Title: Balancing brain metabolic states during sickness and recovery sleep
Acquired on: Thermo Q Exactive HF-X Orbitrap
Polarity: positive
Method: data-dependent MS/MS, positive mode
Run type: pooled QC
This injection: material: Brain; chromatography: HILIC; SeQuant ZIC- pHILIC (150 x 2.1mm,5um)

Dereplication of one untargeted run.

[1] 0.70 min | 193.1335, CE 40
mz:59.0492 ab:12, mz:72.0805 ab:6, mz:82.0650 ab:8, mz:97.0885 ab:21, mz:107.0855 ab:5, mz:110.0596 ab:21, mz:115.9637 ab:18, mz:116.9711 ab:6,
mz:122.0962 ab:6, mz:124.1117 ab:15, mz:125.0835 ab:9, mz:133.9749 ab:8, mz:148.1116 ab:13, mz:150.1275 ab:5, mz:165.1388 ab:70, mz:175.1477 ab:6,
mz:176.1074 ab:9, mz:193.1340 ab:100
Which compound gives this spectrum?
Fragment formulas: 165.1388 C10H17N2+, 110.0596 C6H8NO+. Ion formula C11H17N2O+; adduct and structure open.

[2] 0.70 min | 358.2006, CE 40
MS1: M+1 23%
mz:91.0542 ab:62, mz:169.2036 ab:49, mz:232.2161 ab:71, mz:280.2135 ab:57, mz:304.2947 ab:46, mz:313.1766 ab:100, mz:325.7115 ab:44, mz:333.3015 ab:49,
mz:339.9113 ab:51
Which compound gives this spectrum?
No annotation.

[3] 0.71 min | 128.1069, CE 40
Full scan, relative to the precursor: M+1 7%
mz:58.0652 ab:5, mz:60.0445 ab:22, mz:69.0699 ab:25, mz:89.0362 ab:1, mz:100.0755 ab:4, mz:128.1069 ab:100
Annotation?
Main product ions: 69.0699 C5H9+, 60.0445 C2H6NO+, 58.0652 C3H8N+. Ion formula C7H14NO+; adduct and structure open.

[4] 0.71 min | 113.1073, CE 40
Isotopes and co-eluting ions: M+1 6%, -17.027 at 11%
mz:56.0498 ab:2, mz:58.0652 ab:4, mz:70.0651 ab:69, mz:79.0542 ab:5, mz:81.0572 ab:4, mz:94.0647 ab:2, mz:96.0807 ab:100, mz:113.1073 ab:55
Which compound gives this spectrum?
Fragment formulas: 96.0807 C6H10N+, 70.0651 C4H8N+. Ion formula C6H13N2+; adduct and structure open.

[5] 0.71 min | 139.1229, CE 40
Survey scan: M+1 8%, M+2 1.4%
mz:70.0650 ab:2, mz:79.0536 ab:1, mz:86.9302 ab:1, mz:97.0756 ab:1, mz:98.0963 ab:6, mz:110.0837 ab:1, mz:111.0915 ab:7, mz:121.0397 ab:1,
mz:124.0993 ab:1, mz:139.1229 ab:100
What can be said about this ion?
Ion formula C8H15N2+; adduct and structure open.

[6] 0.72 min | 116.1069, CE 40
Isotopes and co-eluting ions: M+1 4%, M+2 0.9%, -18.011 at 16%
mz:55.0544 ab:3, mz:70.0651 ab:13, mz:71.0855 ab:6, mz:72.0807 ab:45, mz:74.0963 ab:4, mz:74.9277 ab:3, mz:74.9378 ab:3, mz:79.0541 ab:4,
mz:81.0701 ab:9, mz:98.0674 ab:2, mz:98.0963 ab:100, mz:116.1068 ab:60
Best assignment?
Peaks explained: 98.0963 C6H12N+, 72.0807 C4H10N+, 70.0651 C4H8N+. Ion formula C6H14NO+; adduct and structure open.

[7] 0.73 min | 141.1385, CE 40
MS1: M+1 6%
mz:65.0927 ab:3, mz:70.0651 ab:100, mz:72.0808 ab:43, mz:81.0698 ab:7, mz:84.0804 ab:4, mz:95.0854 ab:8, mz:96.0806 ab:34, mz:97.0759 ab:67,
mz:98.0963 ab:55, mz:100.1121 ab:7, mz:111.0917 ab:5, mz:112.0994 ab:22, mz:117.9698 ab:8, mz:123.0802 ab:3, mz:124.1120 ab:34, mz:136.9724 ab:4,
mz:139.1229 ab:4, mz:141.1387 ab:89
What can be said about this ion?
Main product ions: 98.0963 C6H12N+, 97.0759 C5H9N2+, 70.0651 C4H8N+. Ion formula C8H17N2+; adduct and structure open.

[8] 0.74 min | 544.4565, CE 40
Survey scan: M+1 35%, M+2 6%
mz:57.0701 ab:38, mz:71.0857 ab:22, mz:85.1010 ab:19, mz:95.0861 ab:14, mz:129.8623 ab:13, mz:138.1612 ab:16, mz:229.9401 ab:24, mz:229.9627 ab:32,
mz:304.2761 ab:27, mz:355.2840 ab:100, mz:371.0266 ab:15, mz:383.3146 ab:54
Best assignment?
Assigned ions: 383.3146 C23H43O4+, 355.2840 C21H39O4+, 57.0701 C4H9+. Likely formula C31H58O6 ([M+NH4]+, ion C31H62NO6+). Likely class: Glycerolipids.

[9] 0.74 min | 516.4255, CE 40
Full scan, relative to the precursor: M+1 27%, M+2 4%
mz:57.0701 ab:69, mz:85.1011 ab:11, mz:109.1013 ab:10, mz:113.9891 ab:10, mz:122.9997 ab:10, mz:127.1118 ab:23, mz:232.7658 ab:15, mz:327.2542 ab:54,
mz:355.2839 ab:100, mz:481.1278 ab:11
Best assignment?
Fragment formulas: 355.2839 C21H39O4+, 127.1118 C8H15O+, 57.0701 C4H9+. Likely formula C29H54O6 ([M+NH4]+, ion C29H58NO6+). Likely class: Glycerolipids.

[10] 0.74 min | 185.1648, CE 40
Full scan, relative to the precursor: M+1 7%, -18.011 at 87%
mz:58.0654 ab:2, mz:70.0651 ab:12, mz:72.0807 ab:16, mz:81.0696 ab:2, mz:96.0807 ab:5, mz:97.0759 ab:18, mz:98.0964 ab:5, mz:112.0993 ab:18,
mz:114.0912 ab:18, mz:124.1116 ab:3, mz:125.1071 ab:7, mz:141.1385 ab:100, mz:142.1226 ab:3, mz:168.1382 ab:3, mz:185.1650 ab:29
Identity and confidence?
Fragment formulas: 141.1385 C8H17N2+, 114.0912 C6H12NO+. Ion formula C10H21N2O+; adduct and structure open.

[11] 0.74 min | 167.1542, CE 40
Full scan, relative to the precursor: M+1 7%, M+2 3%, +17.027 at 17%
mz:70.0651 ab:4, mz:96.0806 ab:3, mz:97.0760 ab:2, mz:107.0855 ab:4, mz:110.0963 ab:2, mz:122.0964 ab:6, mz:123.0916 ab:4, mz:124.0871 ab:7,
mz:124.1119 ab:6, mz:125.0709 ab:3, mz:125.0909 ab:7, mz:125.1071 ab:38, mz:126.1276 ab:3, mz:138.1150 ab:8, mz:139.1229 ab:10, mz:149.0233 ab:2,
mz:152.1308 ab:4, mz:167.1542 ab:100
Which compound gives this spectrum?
Fragments: 139.1229 C8H15N2+, 125.1071 C7H13N2+, 124.1119 C8H14N+, 122.0964 C8H12N+. Ion formula C10H19N2+; adduct and structure open.

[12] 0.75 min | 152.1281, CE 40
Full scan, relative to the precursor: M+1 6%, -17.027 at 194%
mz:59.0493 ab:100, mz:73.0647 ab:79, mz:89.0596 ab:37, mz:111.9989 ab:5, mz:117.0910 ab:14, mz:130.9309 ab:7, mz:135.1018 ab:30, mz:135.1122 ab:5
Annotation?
Assigned ions: 89.0596 C4H9O2+, 73.0647 C4H9O+, 59.0493 C3H7O+. Likely formula C6H14O3 ([M+NH4]+, ion C6H18NO3+). Likely class: Organooxygen compounds.

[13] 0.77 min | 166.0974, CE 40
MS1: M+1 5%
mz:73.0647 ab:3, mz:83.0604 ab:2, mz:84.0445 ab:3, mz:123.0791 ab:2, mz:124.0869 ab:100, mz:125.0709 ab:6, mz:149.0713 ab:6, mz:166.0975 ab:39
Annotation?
Fragments: 149.0713 C8H9N2O+, 125.0709 C6H9N2O+, 124.0869 C6H10N3+. Ion formula C8H12N3O+; adduct and structure open.

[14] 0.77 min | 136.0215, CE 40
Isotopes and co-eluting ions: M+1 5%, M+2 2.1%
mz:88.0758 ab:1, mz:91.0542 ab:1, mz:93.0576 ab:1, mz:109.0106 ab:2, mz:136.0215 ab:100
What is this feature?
Ion formula C7H6NS+; adduct and structure open.

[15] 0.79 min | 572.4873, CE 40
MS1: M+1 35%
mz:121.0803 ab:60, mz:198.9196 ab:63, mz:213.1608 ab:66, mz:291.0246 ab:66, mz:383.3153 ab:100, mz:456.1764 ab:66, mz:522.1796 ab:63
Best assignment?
[M+NH4]+ of TG 30:0, C33H62O6 (rule-based lipid annotation). Only the total of carbons and double bonds is known.

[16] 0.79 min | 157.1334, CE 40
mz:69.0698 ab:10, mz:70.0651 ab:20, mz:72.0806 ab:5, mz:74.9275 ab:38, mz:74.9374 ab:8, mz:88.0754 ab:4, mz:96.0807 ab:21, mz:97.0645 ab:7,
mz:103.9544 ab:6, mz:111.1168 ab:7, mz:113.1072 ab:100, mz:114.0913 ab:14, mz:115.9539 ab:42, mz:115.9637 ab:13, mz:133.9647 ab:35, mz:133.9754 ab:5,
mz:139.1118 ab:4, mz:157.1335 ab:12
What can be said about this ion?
Fragments: 113.1072 C6H13N2+, 96.0807 C6H10N+, 70.0651 C4H8N+. Ion formula C8H17N2O+; adduct and structure open.

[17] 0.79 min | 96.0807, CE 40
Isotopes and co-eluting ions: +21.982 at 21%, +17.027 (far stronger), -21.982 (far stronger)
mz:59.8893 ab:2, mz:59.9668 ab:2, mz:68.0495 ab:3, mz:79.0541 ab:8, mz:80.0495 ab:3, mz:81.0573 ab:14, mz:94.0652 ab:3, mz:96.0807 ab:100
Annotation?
Assigned ions: 80.0495 C5H6N+, 79.0541 C6H7+, 68.0495 C4H6N+. Ion formula C6H10N+; adduct and structure open.

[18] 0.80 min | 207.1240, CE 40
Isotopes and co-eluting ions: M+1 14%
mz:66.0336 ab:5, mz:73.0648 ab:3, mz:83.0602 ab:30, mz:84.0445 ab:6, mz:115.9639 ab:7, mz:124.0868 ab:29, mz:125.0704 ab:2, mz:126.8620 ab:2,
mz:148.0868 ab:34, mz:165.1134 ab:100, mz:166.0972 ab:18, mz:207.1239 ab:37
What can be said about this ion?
Ion formula C10H15N4O+; adduct and structure open.

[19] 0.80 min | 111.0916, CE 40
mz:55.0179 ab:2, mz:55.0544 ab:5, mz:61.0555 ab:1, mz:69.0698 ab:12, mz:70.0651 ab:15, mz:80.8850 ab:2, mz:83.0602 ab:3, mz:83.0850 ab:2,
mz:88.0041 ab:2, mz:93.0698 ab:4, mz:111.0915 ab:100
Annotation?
Assigned ions: 70.0651 C4H8N+, 69.0698 C5H9+. Ion formula C6H11N2+; adduct and structure open.

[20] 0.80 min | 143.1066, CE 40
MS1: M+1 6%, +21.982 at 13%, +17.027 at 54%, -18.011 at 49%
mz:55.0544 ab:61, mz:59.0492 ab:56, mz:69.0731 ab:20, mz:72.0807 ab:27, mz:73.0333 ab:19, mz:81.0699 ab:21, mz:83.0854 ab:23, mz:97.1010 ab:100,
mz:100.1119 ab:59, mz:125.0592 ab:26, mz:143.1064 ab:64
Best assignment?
Peaks explained: 97.1010 C7H13+, 59.0492 C3H7O+, 55.0544 C4H7+. Ion formula C8H15O2+; adduct and structure open.

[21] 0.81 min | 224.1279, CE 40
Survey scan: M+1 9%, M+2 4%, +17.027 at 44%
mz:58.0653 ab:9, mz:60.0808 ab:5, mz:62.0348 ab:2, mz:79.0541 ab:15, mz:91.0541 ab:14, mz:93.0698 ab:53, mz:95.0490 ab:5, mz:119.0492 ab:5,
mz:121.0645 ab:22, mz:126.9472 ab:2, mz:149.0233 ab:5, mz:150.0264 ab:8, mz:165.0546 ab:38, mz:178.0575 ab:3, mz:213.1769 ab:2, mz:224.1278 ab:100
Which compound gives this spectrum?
Ion formula C12H18NO3+; adduct and structure open.
Ranked candidates for C12H18NO3 [M]+: 10% tyrosine betaine, C[N+](C)(C)C(Cc1ccc(O)cc1)C(=O)O; 5% C[N+](C)(C)CC(OC(=O)O)c1ccccc1 (in silico); 85% something else

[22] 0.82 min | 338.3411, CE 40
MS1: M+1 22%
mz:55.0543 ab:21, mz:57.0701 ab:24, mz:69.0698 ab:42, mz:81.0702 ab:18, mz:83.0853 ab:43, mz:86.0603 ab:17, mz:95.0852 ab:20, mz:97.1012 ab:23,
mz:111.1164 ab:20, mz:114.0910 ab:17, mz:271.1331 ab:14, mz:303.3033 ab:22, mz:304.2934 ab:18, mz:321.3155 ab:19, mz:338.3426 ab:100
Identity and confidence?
Main product ions: 303.3033 C22H39+, 97.1012 C7H13+, 83.0853 C6H11+, 69.0698 C5H9+, 57.0701 C4H9+, 55.0543 C4H7+. Ion formula C22H44NO+; adduct and structure open.

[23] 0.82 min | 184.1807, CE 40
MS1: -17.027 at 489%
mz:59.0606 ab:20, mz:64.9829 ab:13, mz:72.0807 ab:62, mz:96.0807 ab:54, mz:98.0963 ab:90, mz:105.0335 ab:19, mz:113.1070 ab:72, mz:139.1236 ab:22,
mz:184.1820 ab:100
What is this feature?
Fragment formulas: 139.1236 C8H15N2+, 113.1070 C6H13N2+, 98.0963 C6H12N+, 96.0807 C6H10N+, 72.0807 C4H10N+, 59.0606 C2H7N2+. Ion formula C10H22N3+; adduct and structure open.
Ranked candidates for C10H21N3 [M+H]+: 10% N'-(3,4,5,6-tetrahydro-2H-azepin-7-yl)butane-1,4-diamine, NCCCCNC1=NCCCCC1; 90% something else

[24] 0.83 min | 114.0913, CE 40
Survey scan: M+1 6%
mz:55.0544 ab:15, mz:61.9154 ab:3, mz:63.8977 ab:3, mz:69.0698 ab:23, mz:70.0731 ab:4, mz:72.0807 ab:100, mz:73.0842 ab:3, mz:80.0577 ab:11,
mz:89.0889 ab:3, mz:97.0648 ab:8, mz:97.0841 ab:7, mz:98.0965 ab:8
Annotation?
Fragments: 97.0648 C6H9O+, 72.0807 C4H10N+, 69.0698 C5H9+, 55.0544 C4H7+. Ion formula C6H12NO+; adduct and structure open.

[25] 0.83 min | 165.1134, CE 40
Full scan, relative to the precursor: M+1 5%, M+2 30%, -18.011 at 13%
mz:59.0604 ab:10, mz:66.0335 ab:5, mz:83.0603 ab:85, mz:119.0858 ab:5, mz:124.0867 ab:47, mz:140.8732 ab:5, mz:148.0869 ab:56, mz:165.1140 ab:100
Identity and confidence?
Peaks explained: 148.0869 C8H10N3+, 124.0867 C6H10N3+, 83.0603 C4H7N2+, 66.0335 C4H4N+, 59.0604 C2H7N2+. Ion formula C8H13N4+; adduct and structure open.

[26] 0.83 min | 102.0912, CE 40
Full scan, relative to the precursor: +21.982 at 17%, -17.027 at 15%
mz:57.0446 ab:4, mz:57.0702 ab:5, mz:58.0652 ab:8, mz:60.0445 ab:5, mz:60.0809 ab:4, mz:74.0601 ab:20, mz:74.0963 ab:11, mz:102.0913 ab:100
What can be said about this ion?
Assigned ions: 74.0963 C4H12N+, 74.0601 C3H8NO+, 60.0445 C2H6NO+, 58.0652 C3H8N+. Ion formula C5H12NO+; adduct and structure open. Likely class: Carboxylic acids and derivatives.

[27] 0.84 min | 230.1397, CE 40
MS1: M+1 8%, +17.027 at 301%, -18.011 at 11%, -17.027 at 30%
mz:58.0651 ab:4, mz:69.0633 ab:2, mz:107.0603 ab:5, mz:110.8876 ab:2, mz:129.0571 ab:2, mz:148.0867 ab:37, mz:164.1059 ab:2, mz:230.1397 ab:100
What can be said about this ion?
Assigned ions: 148.0867 C8H10N3+, 107.0603 C6H7N2+, 58.0651 C3H8N+. Best ion formula, uncertain: C12H16N5+.

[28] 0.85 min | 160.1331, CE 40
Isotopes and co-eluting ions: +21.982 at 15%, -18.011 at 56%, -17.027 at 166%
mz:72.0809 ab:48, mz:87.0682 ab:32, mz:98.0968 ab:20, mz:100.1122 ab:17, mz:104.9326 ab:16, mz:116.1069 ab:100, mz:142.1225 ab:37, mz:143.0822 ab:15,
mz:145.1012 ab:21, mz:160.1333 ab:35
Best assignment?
Peaks explained: 116.1069 C6H14NO+, 72.0809 C4H10N+. Ion formula C8H18NO2+; adduct and structure open.

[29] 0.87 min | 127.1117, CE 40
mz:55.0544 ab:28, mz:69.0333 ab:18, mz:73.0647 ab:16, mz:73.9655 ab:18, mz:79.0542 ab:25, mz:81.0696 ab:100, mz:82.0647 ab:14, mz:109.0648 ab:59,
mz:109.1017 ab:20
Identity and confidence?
Main product ions: 109.1017 C8H13+, 81.0696 C6H9+, 79.0542 C6H7+, 73.0647 C4H9O+, 69.0333 C4H5O+, 55.0544 C4H7+. Ion formula C8H15O+; adduct and structure open. May be an in-source fragment.
